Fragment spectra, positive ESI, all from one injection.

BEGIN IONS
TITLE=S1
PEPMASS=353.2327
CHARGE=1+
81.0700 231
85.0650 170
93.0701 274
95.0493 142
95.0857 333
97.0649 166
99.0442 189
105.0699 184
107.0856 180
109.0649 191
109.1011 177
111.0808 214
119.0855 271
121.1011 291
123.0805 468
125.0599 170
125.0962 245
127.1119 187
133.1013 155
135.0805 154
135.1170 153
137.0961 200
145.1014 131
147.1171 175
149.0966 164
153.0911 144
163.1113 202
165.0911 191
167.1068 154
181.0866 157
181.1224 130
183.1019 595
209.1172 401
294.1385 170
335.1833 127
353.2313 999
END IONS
Composition C20H33O5+; not identified further. Another ion of the same compound would help confirm this. Confidence 0.98. Retention time: 254 s.
Assigned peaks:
  m/z 81.0700 C6H9+
  m/z 85.0650 C5H9O+
  m/z 93.0701 C7H9+
  m/z 95.0493 C6H7O+
  m/z 95.0857 C7H11+
  m/z 97.0649 C6H9O+
  m/z 99.0442 C5H7O2+
  m/z 105.0699 C8H9+
  m/z 107.0856 C8H11+
  m/z 109.0649 C7H9O+
  m/z 109.1011 C8H13+
  m/z 111.0808 C7H11O+
  m/z 119.0855 C9H11+
  m/z 125.0599 C7H9O2+
  m/z 127.1119 C8H15O+
  m/z 135.1170 C10H15+
  m/z 137.0961 C9H13O+
  m/z 145.1014 C11H13+
  m/z 147.1171 C11H15+
  m/z 149.0966 C10H13O+
  m/z 153.0911 C9H13O2+
  m/z 163.1113 C11H15O+
  m/z 165.0911 C10H13O2+
  m/z 167.1068 C10H15O2+
  m/z 181.0866 C10H13O3+
  m/z 181.1224 C11H17O2+
  m/z 183.1019 C10H15O3+
  m/z 209.1172 C12H17O3+
  m/z 353.2313 C20H33O5+ precursor

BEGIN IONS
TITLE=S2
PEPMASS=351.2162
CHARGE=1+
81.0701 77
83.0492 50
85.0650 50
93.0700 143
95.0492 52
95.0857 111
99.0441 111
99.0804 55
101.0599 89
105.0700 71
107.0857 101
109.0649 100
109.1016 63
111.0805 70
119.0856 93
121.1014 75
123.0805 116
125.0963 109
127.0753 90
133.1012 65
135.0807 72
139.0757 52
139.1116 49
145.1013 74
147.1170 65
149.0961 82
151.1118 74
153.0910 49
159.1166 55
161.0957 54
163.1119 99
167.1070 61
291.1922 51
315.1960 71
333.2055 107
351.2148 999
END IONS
No confident match or formula. Retention time: 254 s.

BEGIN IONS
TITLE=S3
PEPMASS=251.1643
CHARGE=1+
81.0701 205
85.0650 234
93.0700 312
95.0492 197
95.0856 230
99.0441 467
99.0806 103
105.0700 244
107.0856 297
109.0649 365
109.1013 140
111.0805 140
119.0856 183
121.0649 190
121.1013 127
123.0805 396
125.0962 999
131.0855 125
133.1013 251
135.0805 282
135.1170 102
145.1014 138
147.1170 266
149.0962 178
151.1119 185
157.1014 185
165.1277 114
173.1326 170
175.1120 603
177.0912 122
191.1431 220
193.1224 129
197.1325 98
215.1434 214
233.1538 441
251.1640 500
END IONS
Composition C15H23O3+; not identified further. Confidence 1.00. Retention time: 254 s.
Assigned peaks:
  m/z 81.0701 C6H9+
  m/z 85.0650 C5H9O+
  m/z 93.0700 C7H9+
  m/z 95.0492 C6H7O+
  m/z 95.0856 C7H11+
  m/z 99.0441 C5H7O2+
  m/z 99.0806 C6H11O+
  m/z 105.0700 C8H9+
  m/z 107.0856 C8H11+
  m/z 109.0649 C7H9O+
  m/z 109.1013 C8H13+
  m/z 111.0805 C7H11O+
  m/z 119.0856 C9H11+
  m/z 121.0649 C8H9O+
  m/z 131.0855 C10H11+
  m/z 135.1170 C10H15+
  m/z 145.1014 C11H13+
  m/z 147.1170 C11H15+
  m/z 149.0962 C10H13O+
  m/z 151.1119 C10H15O+
  m/z 157.1014 C12H13+
  m/z 165.1277 C11H17O+
  m/z 173.1326 C13H17+
  m/z 175.1120 C12H15O+
  m/z 177.0912 C11H13O2+
  m/z 191.1431 C13H19O+
  m/z 193.1224 C12H17O2+
  m/z 197.1325 C15H17+
  m/z 215.1434 C15H19O+
  m/z 233.1538 C15H21O2+
  m/z 251.1640 C15H23O3+ precursor

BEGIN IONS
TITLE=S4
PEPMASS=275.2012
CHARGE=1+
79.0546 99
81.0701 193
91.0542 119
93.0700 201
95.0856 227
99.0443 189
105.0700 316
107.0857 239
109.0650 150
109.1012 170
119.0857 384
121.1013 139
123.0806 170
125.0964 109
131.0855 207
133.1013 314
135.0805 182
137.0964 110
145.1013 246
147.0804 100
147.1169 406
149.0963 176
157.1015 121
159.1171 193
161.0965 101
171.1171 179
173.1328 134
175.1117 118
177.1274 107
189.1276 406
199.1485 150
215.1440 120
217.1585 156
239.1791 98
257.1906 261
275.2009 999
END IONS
Composition C18H27O2+; not identified further. Confidence 1.00. Retention time: 254 s.
Assigned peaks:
  m/z 79.0546 C6H7+
  m/z 81.0701 C6H9+
  m/z 91.0542 C7H7+
  m/z 93.0700 C7H9+
  m/z 95.0856 C7H11+
  m/z 99.0443 C5H7O2+
  m/z 105.0700 C8H9+
  m/z 107.0857 C8H11+
  m/z 109.0650 C7H9O+
  m/z 109.1012 C8H13+
  m/z 119.0857 C9H11+
  m/z 131.0855 C10H11+
  m/z 137.0964 C9H13O+
  m/z 145.1013 C11H13+
  m/z 147.0804 C10H11O+
  m/z 147.1169 C11H15+
  m/z 149.0963 C10H13O+
  m/z 157.1015 C12H13+
  m/z 159.1171 C12H15+
  m/z 161.0965 C11H13O+
  m/z 171.1171 C13H15+
  m/z 173.1328 C13H17+
  m/z 175.1117 C12H15O+
  m/z 177.1274 C12H17O+
  m/z 189.1276 C13H17O+
  m/z 199.1485 C15H19+
  m/z 215.1440 C15H19O+
  m/z 217.1585 C15H21O+
  m/z 239.1791 C18H23+
  m/z 257.1906 C18H25O+
  m/z 275.2009 C18H27O2+ precursor

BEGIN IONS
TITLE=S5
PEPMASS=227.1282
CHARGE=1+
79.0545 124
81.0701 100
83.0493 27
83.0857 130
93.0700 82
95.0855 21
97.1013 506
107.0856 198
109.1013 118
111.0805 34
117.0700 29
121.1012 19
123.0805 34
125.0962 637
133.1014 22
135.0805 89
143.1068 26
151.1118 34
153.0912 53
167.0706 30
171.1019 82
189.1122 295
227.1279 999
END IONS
Composition C12H19O4+; not identified further. May be an in-source fragment. Confidence 1.00. Retention time: 257 s.
Assigned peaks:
  m/z 79.0545 C6H7+
  m/z 81.0701 C6H9+
  m/z 83.0493 C5H7O+
  m/z 83.0857 C6H11+
  m/z 93.0700 C7H9+
  m/z 97.1013 C7H13+
  m/z 107.0856 C8H11+
  m/z 109.1013 C8H13+
  m/z 111.0805 C7H11O+
  m/z 117.0700 C9H9+
  m/z 143.1068 C8H15O2+
  m/z 151.1118 C10H15O+
  m/z 153.0912 C9H13O2+
  m/z 167.0706 C9H11O3+
  m/z 171.1019 C9H15O3+
  m/z 189.1122 C9H17O4+
  m/z 227.1279 C12H19O4+ precursor

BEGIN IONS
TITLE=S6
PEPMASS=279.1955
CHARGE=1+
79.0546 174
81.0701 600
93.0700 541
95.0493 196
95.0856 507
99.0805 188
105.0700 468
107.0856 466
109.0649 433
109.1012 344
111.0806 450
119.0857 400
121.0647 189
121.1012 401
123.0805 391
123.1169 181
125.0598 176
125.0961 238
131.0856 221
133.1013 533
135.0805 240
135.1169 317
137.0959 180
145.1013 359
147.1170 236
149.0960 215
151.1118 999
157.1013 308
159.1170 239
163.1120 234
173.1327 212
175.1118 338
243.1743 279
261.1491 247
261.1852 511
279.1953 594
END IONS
Composition C17H27O3+; not identified further. Confidence 1.00. Retention time: 258 s.
Assigned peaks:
  m/z 79.0546 C6H7+
  m/z 81.0701 C6H9+
  m/z 93.0700 C7H9+
  m/z 95.0493 C6H7O+
  m/z 95.0856 C7H11+
  m/z 99.0805 C6H11O+
  m/z 105.0700 C8H9+
  m/z 107.0856 C8H11+
  m/z 109.0649 C7H9O+
  m/z 109.1012 C8H13+
  m/z 111.0806 C7H11O+
  m/z 119.0857 C9H11+
  m/z 121.0647 C8H9O+
  m/z 123.1169 C9H15+
  m/z 125.0598 C7H9O2+
  m/z 131.0856 C10H11+
  m/z 135.1169 C10H15+
  m/z 137.0959 C9H13O+
  m/z 145.1013 C11H13+
  m/z 147.1170 C11H15+
  m/z 149.0960 C10H13O+
  m/z 151.1118 C10H15O+
  m/z 159.1170 C12H15+
  m/z 163.1120 C11H15O+
  m/z 173.1327 C13H17+
  m/z 175.1118 C12H15O+
  m/z 243.1743 C17H23O+
  m/z 261.1852 C17H25O2+
  m/z 279.1953 C17H27O3+ precursor

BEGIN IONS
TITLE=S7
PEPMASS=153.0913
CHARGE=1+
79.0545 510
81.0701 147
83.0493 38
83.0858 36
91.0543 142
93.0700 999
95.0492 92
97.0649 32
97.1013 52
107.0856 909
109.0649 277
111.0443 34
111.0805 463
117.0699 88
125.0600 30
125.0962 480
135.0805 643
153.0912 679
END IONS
Composition C9H13O2+; not identified further. Confidence 1.00. Retention time: 258 s.
Assigned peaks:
  m/z 79.0545 C6H7+
  m/z 81.0701 C6H9+
  m/z 91.0543 C7H7+
  m/z 93.0700 C7H9+
  m/z 95.0492 C6H7O+
  m/z 97.1013 C7H13+
  m/z 107.0856 C8H11+
  m/z 109.0649 C7H9O+
  m/z 111.0805 C7H11O+
  m/z 117.0699 C9H9+
  m/z 153.0912 C9H13O2+ precursor

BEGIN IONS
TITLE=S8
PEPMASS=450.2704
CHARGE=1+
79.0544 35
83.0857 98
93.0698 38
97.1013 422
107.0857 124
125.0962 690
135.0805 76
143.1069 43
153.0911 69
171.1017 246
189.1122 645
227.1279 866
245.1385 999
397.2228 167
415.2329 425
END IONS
Best ion formula, uncertain: C21H40NO9+. Retention time: 258 s.
Assigned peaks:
  m/z 83.0857 C6H11+
  m/z 97.1013 C7H13+
  m/z 107.0857 C8H11+
  m/z 143.1069 C8H15O2+
  m/z 153.0911 C9H13O2+
  m/z 171.1017 C9H15O3+
  m/z 189.1122 C9H17O4+
  m/z 227.1279 C12H19O4+
  m/z 245.1385 C12H21O5+
  m/z 397.2228 C21H33O7+
  m/z 415.2329 C21H35O8+

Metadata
Source given for the study: Homo sapiens
Instrument: Q Exactive
Sample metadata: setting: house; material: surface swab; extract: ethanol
Study: Homechem LCMS data
Keywords: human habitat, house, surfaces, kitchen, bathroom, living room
